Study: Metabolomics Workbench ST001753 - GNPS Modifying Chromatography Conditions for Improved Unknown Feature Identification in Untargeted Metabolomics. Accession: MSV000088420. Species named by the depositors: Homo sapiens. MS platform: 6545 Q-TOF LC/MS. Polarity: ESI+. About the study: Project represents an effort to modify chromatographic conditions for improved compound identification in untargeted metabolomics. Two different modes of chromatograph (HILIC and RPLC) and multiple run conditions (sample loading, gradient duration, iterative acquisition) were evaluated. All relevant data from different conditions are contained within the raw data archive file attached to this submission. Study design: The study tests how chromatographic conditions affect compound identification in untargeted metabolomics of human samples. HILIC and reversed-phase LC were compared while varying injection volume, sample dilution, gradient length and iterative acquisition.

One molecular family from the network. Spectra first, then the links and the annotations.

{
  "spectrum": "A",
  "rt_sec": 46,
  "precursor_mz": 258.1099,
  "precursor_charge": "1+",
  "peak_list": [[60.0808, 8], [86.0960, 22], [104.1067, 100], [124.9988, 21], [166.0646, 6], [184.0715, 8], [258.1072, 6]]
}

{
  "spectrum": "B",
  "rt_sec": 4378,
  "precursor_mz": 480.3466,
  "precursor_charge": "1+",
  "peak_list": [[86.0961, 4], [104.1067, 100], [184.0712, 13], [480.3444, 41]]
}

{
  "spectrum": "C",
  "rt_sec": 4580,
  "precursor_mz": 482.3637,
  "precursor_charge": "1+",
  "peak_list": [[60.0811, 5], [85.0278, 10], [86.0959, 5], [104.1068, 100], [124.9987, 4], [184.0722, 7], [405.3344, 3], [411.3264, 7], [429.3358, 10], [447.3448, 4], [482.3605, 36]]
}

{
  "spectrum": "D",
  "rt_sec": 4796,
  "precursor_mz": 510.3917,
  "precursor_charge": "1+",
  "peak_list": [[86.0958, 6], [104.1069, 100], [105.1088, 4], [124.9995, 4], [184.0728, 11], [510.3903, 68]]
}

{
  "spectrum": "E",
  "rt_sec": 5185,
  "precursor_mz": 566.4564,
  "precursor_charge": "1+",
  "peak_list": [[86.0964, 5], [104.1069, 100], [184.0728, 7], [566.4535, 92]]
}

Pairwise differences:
E vs D: delta m/z 56.0646, +C4H8
D vs A: delta m/z 252.2819, +C18H36
D vs B: delta m/z 30.0451, +C2H6
E vs C: delta m/z 84.0926, +C6H12

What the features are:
D: C26H56NO6P, seen as [M+H]+: LPC O-18:0. Compound class: ether lysophosphatidylcholine.
E: Composition C30H65NO6P+; not identified further. Likely class: Glycerophospholipids.
A: Neutral formula C8H20NO6P ([M+H]+); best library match Glycero-3-phosphocholine, SMILES C[N+](C)(C)CCOP(=O)([O-])OCC(O)CO. (Lipids and lipid-like molecules > Glycerophospholipids)
B: Composition C24H51NO6P+; not identified further. Likely class: Glycerophospholipids.
C: C24H52NO6P, [M+H]+: LPC O-16:0 or an isomer (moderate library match). Branching and the place of the chain on the backbone are not determined. Class: ether lysophosphatidylcholine.
